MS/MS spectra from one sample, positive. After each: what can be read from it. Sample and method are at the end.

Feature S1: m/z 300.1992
vs (>70%): 93.0701 [C7H9+]; 163.1484 [C12H19+]
s (30-70%): 79.0544 [C6H7+]; 107.0857 [C8H11+]; 81.0700 [C6H9+]; 121.1013 [C9H13+]
m (10-30%): 67.0544 [C5H7+]; 95.0856 [C7H11+]; 69.0701 [C5H9+]; 283.1736 [C16H27O2S+]; 139.0754 [C8H11O2+]; 91.0544 [C7H7+]; 187.1482 [C14H19+]; 161.1324 [C12H17+]; 205.1589 [C14H21O+]; 83.0493 [C5H7O+]; 125.0599 [C7H9O2+]; 135.0808 [C9H11O+]
w (<10%): 123.1173 [C9H15+]; 121.0651 [C8H9O+]; 95.0495 [C6H7O+]; 83.0857 [C6H11+]; 153.0910 [C9H13O2+]; 149.0959 [C10H13O+]; 85.1013 [C6H13+]; 105.0700 [C8H9+]; 97.0651 [C6H9O+]; 119.0855 [C9H11+]; 131.0857 [C10H11+]; 223.1691 [C14H23O2+]; 109.1011 [C8H13+]; 117.0697 [C9H9+]; 101.0671; 57.0701 [C4H9+]; 78.0352
ID: The ion is C16H30NO2S+. Estimated probability 0.93. Retention 28.8 min.

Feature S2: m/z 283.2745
vs (>70%): 73.0398 [C2H5N2O+]
s (30-70%): 83.0857 [C6H11+]
m (10-30%): 283.2745 [C17H35N2O+ (precursor)]; 69.0700 [C5H9+]; 57.0700 [C4H9+]; 97.1014 [C7H13+]; 61.0398
w (<10%): 85.1013 [C6H13+]; 111.1171 [C8H15+]; 71.0856 [C5H11+]
ID: C17H35N2O+; most likely C17H34N2O as [M+H]+. No structure assigned. Estimated probability 0.84. Retention 28.9 min.
Structure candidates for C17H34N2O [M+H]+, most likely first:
  [(Z)-hexadec-7-enyl]urea, CCCCCCCCC=CCCCCCCNC(N)=O: 0.31
  other: 0.69

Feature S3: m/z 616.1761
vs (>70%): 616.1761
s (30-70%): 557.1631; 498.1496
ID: Unknown. Retention 28.9 min.

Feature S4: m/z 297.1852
vs (>70%): 297.1855 [C20H25O2+ (precursor)]; 145.1013 [C11H13+]; 73.0398
s (30-70%): 195.1170 [C15H15+]; 251.1796 [C19H23+]
m (10-30%): 236.1562 [C18H20+•]; 282.1619 [C19H22O2+•]; 181.1014 [C14H13+]; 209.1329 [C16H17+]; 61.0398; 83.0857 [C6H11+]; 131.0858 [C10H11+]; 221.1328 [C17H17+]; 237.1642 [C18H21+]; 169.1013 [C13H13+]; 93.0701 [C7H9+]; 69.0701 [C5H9+]
w (<10%): 157.1013 [C12H13+]; 107.0858 [C8H11+]; 143.0857 [C11H11+]; 183.1169 [C14H15+]; 167.0859 [C13H11+]; 97.1014 [C7H13+]; 105.0700 [C8H9+]; 95.0858 [C7H11+]; 81.0701 [C6H9+]; 91.0545 [C7H7+]; 196.1246; 129.0701 [C10H9+]; 208.1248; 111.1171 [C8H15+]; 133.1013 [C10H13+]; 193.1011 [C15H13+]; 119.0857 [C9H11+]; 57.0700 [C4H9+]; 223.1483 [C17H19+]
ID: The ion is C20H25O2+. Estimated probability 0.98. Retention 29.2 min.
Structure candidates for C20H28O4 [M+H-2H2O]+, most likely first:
  CC(C)(O)c1ccc2c(c1)C(O)CC1C(C)(C(=O)O)CCCC21C: 0.10
  other: 0.90

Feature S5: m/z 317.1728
vs (>70%): 317.1725 [C17H26NaO4+ (precursor)]
m (10-30%): 131.0856 [C10H11+]; 253.1952; 299.2007
w (<10%): 171.1170 [C13H15+]; 157.1012 [C12H13+]; 299.1621 [C17H24NaO3+]; 121.1012 [C9H13+]; 197.1327 [C15H17+]; 95.0856 [C7H11+]; 109.1013 [C8H13+]; 105.0701 [C8H9+]; 91.0543 [C7H7+]; 211.1483 [C16H19+]; 159.1168 [C12H15+]; 173.1323 [C13H17+]; 133.1014 [C10H13+]; 147.1169 [C11H15+]; 143.0856 [C11H11+]; 117.0700 [C9H9+]; 145.1013 [C11H13+]; 119.0857 [C9H11+]; 271.2053; 107.0856 [C8H11+]; 81.0703 [C6H9+]; 169.1014 [C13H13+]; 129.0700 [C10H9+]; 183.1166 [C14H15+]; 155.0853 [C12H11+]; 238.1721; 289.8901; 213.1645 [C16H21+]; 279.9349; 128.0621; 180.8016; 169.1098
ID: The ion is C17H26NaO4+. Another ion of the same compound would help confirm this. Estimated probability 0.98. Retention 29.4 min.

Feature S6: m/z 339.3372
vs (>70%): 339.3370 [C21H43N2O+ (precursor)]; 73.0398 [C2H5N2O+]
m (10-30%): 69.0700 [C5H9+]; 83.0856 [C6H11+]; 61.0398
w (<10%): 97.1014 [C7H13+]; 296.3307 [C20H42N+]; 322.3109 [C21H40NO+]; 71.0857 [C5H11+]; 85.1014 [C6H13+]; 293.0216; 111.1170 [C8H15+]
ID: Tentative composition C21H43N2O+. Estimated probability 0.82. Retention 29.4 min.
Structure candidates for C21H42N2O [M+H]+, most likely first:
  5-octadecyl-4,5-dihydro-1,3-oxazol-2-amine, CCCCCCCCCCCCCCCCCCC1CN=C(N)O1: 0.13
  other: 0.87

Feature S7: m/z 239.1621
vs (>70%): 239.1620 [C12H24NaO3+ (precursor)]
m (10-30%): 99.0442 [C5H7O2+]; 95.0856 [C7H11+]; 81.0700 [C6H9+]
w (<10%): 67.0544 [C5H7+]; 55.0545 [C4H7+]; 221.1903; 109.1015 [C8H13+]; 57.0701 [C4H9+]; 123.0807 [C8H11O+]; 165.1273 [C11H17O+]; 119.0854 [C9H11+]; 111.0416 [C4H8NaO2+]; 215.1401; 89.0599; 91.0544 [C7H7+]; 105.0701 [C8H9+]; 161.1333 [C12H17+]
ID: C12H24NaO3+; most likely C12H24O3 as [M+Na]+. No structure assigned. Estimated probability 0.94. Retention 29.5 min.
Structure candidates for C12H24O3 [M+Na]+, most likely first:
  12-Hydroxy lauric acid, O=C(O)CCCCCCCCCCCO: 0.05
  3-hydroxylauric acid, CCCCCCCCCC(O)CC(=O)O: 0.04
  2-hydroxyoctyl butanoate, CCCCCCC(O)COC(=O)CCC: 0.03
  other: 0.88

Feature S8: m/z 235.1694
vs (>70%): 235.1695 [C15H23O2+ (precursor)]
s (30-70%): 57.0702 [C4H9+]; 179.1069 [C11H15O2+]
w (<10%): 123.0443 [C7H7O2+]
ID: The ion is C15H23O2+. Estimated probability 1.00. Retention 29.9 min.

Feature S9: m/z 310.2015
vs (>70%): 219.1746 [C15H23O+]; 247.1693 [C16H23O2+]
m (10-30%): 149.0234 [C8H5O3+]
w (<10%): 163.1121 [C11H15O+]; 203.1433 [C14H19O+]
ID: C17H28NO4+; most likely C17H24O4 as [M+NH4]+. No structure assigned. Estimated probability 0.74. Retention 30.1 min.
Structure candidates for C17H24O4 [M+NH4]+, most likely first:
  CC(C)(C)c1cc(COC=O)cc(C(C)(C)C)c1OC=O (in silico): 0.17
  other: 0.83

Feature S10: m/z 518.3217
vs (>70%): 184.0734; 104.1072 [C5H14NO+]
s (30-70%): 461.2545; 86.0967 [C5H12N+]; 146.9819 [C2H5NaO4P+]
m (10-30%): 315.2802; 125.0000; 460.2515
w (<10%): 314.2772; 502.3288; 148.9861; 313.2739 [C19H37O3+]; 147.9852; 87.1000; 71.0858 [C5H11+]; 95.0858 [C7H11+]
ID: The ion is C24H50NNaO7P+. Class: Glycerophospholipids. Estimated probability 0.99. Retention 30.8 min.

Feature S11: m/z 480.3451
vs (>70%): 480.3447 [C24H51NO6P+ (precursor)]; 104.1072 [C5H14NO+]
s (30-70%): 86.0967 [C5H12N+]; 184.0734 [C5H15NO4P+]; 125.0000 [C2H6O4P+]
m (10-30%): 181.0262 [C5H10O5P+]; 240.0996 [C8H19NO5P+]
w (<10%): 71.0732; 339.2888 [C21H39O3+]
ID: C24H51NO6P+; most likely C24H50NO6P as [M+H]+. No structure assigned. Class: Glycerophospholipids. Estimated probability 0.97. Retention 31.3 min.

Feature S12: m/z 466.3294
vs (>70%): 294.3158 [C20H40N+]
s (30-70%): 466.3292 [C23H49NO6P+ (precursor)]; 312.3262 [C20H42NO+]
m (10-30%): 448.3187 [C23H47NO5P+]; 84.0809 [C5H10N+]
w (<10%): 155.0103 [C3H8O5P+]; 392.2928 [C20H43NO4P+]
ID: C23H49NO6P+; most likely C23H48NO6P as [M+H]+. No structure assigned. Class: Glycerophospholipids. Estimated probability 0.96. Retention 32.2 min.

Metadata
MS platform: Orbitrap ID-X
Preparation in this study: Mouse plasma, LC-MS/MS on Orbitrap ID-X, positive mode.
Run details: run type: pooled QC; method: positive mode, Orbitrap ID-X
Title: Snake Metabolomics bothrops Daboia
